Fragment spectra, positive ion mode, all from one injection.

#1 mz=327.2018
m/z 89.0592 = 999 [C4H9O2+]; 90.0628 = 43; 107.0700 = 32; 131.0684 = 33; 133.0859 = 943; 134.0885 = 69; 177.1128 = 434 [C8H17O4+]; 178.1158 = 35; 221.1387 = 91 [C10H21O5+]; 239.1493 = 87 [C10H23O6+ (C4H8O2 lost)]; 283.1748 = 102 [C12H27O7+ (C2H4O lost)]; 327.2016 = 939 [C14H31O8+ precursor]
Call: The ion is C14H31O8+. Confidence 1.00. RT = 2.4 min

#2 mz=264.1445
m/z 86.0964 = 53 [C5H12N+]; 131.0587 = 72; 182.1191 = 71; 200.1281 = 571 [C10H18NO3+ (CH2O2 + H2O lost)]; 201.1319 = 46; 218.1394 = 179 [C10H20NO4+ (CH2O2 lost)]; 228.1238 = 216 [C11H18NO4+ (2 H2O lost)]; 246.1339 = 999 [C11H20NO5+ (H2O lost)]; 247.1362 = 150; 264.1440 = 229 [C11H22NO6+ precursor]
Call: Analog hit: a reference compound | CC(C)CC(NC(C=O)C(O)C(O)C(O)CO)C(=O)O | [M+H]+ | delta -30.0106 | -CH2O. Likely C11H21NO6, observed as [M+H]+. Treat the relationship as a lead only. RT = 0.5 min

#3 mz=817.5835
m/z 79.0564 = 48; 133.1037 = 46; 143.0849 = 44 [C11H11+]; 147.1169 = 45 [C11H15+]; 185.1320 = 67 [C14H17+]; 199.1446 = 31; 213.1641 = 84 [C16H21+]; 215.1270 = 89 [C11H19O4+]; 227.1481 = 55; 229.1577 = 47 [C16H21O+]; 245.1552 = 96; 246.1589 = 30; 254.2053 = 33; 281.1877 = 36; 301.2140 = 30; 337.2521 = 49 [C24H33O+]; 338.2585 = 30; 355.2637 = 999 [C24H35O2+]; 356.2622 = 202; 357.2730 = 30; 373.1872 = 33; 373.2734 = 650 [C24H37O3+]; 374.2794 = 192; 391.2821 = 110 [C24H39O4+]; 392.2875 = 72; 417.2563 = 31; 615.1680 = 31; 781.5585 = 30; 799.5646 = 48; 800.5793 = 52; 801.5997 = 33; 817.5746 = 100 [C48H81O10+ precursor]
Call: The ion is C48H81O10+. Likely class: Steroids and steroid derivatives. Confidence 1.00. RT = 4.1 min.
Candidates for C24H40O5 [2M+H]+, with the chance of each: cholic acid, CC(CCC(=O)O)C1CCC2C3C(O)CC4CC(O)CCC4(C)C3CC(O)C12C (30%) | none of these (70%)

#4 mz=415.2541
m/z 87.0435 = 33 [C4H7O2+]; 89.0591 = 860 [C4H9O2+ from *CCOCCO]; 90.0629 = 46; 131.0704 = 41 [C6H11O3+]; 133.0858 = 999; 134.0888 = 59; 177.1118 = 498 [C8H17O4+ from *CCOCCOCCOCCO]; 178.1156 = 45; 221.1385 = 144 [C10H21O5+ from *CCOCCOCCOCCOCCO]; 265.1652 = 44 [C12H25O6+ from *CCOCCOCCOCCOCCOCCO]; 283.1762 = 43 [C12H27O7+ from *OCCOCCOCCOCCOCCOCCO]; 327.2013 = 67 [C14H31O8+ from *OCCOCCOCCOCCOCCOCCOCCO]; 371.2271 = 69 [C16H35O9+ (C2H4O lost)]; 415.2539 = 917 [C18H39O10+ precursor]
Call: Level 2: Nonaethylene glycol | C18H38O10 | [M+H]+ | C(COCCOCCOCCO)OCCOCCOCCOCCOCCO Stereochemistry is not determined. RT = 2.6 min

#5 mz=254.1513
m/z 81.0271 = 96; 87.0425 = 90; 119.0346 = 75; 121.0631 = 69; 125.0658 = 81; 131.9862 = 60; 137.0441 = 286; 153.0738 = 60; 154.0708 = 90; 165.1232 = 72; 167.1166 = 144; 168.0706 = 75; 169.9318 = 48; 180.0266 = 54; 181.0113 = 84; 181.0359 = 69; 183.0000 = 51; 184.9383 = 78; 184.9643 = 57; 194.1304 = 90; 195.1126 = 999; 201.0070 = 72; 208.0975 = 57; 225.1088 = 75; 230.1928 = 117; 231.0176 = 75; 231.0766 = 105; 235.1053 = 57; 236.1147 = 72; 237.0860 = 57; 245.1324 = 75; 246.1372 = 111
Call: Unassigned. RT = 0.6 min

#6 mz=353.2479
m/z 121.0990 = 29; 143.0840 = 143; 144.0919 = 33; 145.1028 = 99; 155.0850 = 47 [C12H11+]; 157.1010 = 102 [C12H13+]; 158.1060 = 30; 169.1015 = 144 [C13H13+]; 170.1089 = 92 [C13H14+•]; 171.1156 = 74 [C13H15+]; 181.0988 = 32; 183.1175 = 85 [C14H15+]; 184.1232 = 59 [C14H16+•]; 185.1328 = 88 [C14H17+]; 195.1163 = 40 [C15H15+]; 196.1253 = 70 [C15H16+•]; 199.1489 = 43 [C15H19+]; 209.1315 = 137 [C16H17+]; 225.1630 = 109 [C17H21+]; 227.1436 = 122 [C16H19O+]; 235.1488 = 121 [C18H19+]; 245.1534 = 277 [C16H21O2+]; 246.1560 = 50; 253.1599 = 133; 254.1645 = 46; 261.1607 = 57; 267.1761 = 33; 271.1704 = 302 [C18H23O2+ (C6H10 lost)]; 272.1730 = 84; 285.1866 = 90; 297.1860 = 182 [C20H25O2+ (C4H8 lost)]; 311.2002 = 43 [C21H27O2+ (C3H6 lost)]; 317.2273 = 179 [C24H29+ (2 H2O lost)]; 335.2378 = 193 [C24H31O+ (H2O lost)]; 336.2392 = 58; 353.2475 = 999 [C24H33O2+ precursor]
Call: The ion is C24H33O2+. Possibly formed in the source. Confidence 1.00. RT = 4.4 min

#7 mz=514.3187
m/z 80.0535 = 110; 87.0447 = 189 [C4H7O2+]; 89.0579 = 989; 102.0677 = 350; 119.0869 = 68; 124.0808 = 347; 133.0858 = 999; 144.0766 = 263; 146.0934 = 228; 153.0846 = 74; 155.1008 = 210; 164.1016 = 97; 166.0907 = 295; 168.1074 = 74; 177.1149 = 737 [C11H15NO+•]; 186.1176 = 82; 188.1045 = 208; 199.1265 = 164; 210.1192 = 288; 215.1274 = 417 [C11H19O4+]; 216.1315 = 85; 221.1390 = 555 [C10H21O5+]; 225.7803 = 70; 232.1284 = 149; 243.1542 = 138; 254.1434 = 76; 265.1656 = 112 [C12H25O6+]; 309.2010 = 74; 353.2189 = 76; 462.2751 = 130; 479.2889 = 214; 481.2641 = 82; 497.2900 = 121; 511.6064 = 88; 512.2683 = 108
Call: The ion is C23H48NO11+. Confidence 0.95. RT = 3.8 min

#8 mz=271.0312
m/z 92.0483 = 107 [C6H6N+ from *c1ccc(N)cc1]; 108.0437 = 101 [C6H6NO+]; 116.0271 = 72 [C3H6N3S+]; 156.0117 = 999 [C6H6NO2S+ from *S(=O)(=O)c1ccc(N)cc1]; 157.0139 = 47; 271.0320 = 433 [C9H11N4O2S2+ precursor]
Call: Neutral formula C9H10N4O2S2 ([M+H]+); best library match sulfamethizole, SMILES Cc1nnc(NS(=O)(=O)c2ccc(N)cc2)s1. Regioisomers cannot be ruled out by MS2. RT = 2.5 min

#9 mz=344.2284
m/z 89.0589 = 361 [C4H9O2+ from *CCOCCO]; 133.0857 = 347; 177.1119 = 164 [C8H17O4+ from *CCOCCOCCOCCO]; 221.1417 = 60; 239.1486 = 31; 327.2012 = 999 [C14H31O8+ (NH3 lost)]; 328.2054 = 149; 344.2273 = 63 [C14H34NO8+ precursor]
Call: [M+NH4]+ of C14H30O8: heptaethylene glycol, OCCOCCOCCOCCOCCOCCOCCO. Confidence 0.97. RT = 2.3 min.
Candidates for C14H30O8 [M+NH4]+, with the chance of each: heptaethylene glycol, OCCOCCOCCOCCOCCOCCOCCO (97%) | none of these (3%)

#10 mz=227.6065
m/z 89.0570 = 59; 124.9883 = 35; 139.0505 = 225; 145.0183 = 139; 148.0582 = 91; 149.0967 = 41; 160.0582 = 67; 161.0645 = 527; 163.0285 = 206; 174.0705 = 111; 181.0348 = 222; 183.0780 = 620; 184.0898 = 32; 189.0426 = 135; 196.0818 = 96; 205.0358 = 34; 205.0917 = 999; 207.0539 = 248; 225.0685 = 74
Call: No annotation. RT = 2.6 min

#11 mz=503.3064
m/z 87.0434 = 45 [C4H7O2+]; 89.0592 = 699 [C4H9O2+ from *CCOCCO]; 90.0624 = 28; 131.0697 = 42 [C6H11O3+]; 133.0855 = 943; 134.0891 = 77; 175.0971 = 45 [C8H15O4+]; 177.1119 = 647 [C8H17O4+ from *CCOCCOCCOCCO]; 178.1155 = 52; 221.1381 = 201 [C10H21O5+ from *CCOCCOCCOCCOCCO]; 265.1646 = 99 [C12H25O6+ from *CCOCCOCCOCCOCCOCCO]; 283.1744 = 42 [C12H27O7+ from *OCCOCCOCCOCCOCCOCCO]; 309.1894 = 54; 327.2005 = 36 [C14H31O8+ from *OCCOCCOCCOCCOCCOCCOCCO]; 353.2185 = 33; 371.2285 = 34; 415.2526 = 42; 459.2797 = 65; 503.3054 = 999 [C22H47O12+ precursor]
Call: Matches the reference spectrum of undecaethylene glycol. Formula C22H46O12, ion [M+H]+, structure OCCOCCOCCOCCOCCOCCOCCOCCOCCOCCOCCO. Stereochemistry is not determined. RT = 2.8 min

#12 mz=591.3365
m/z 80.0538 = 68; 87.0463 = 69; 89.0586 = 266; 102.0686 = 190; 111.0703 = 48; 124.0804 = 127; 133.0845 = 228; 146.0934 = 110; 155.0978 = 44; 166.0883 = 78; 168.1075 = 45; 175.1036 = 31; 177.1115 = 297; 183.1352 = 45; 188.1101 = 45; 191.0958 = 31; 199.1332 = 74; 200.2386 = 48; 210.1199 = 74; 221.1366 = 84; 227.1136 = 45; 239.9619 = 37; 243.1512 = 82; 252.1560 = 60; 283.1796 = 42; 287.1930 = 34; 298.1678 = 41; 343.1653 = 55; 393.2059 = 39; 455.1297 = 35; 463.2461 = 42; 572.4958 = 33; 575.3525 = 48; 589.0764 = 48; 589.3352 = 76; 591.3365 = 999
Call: Unassigned. RT = 4.1 min

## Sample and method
Species: Homo sapiens
Acquired on: maXis impact HD
Material: stool (fecal swab)
Extract: 90% ethanol-water
Method: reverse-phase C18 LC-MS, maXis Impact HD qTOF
Title: American Gut Phase 1 - Metabolomics
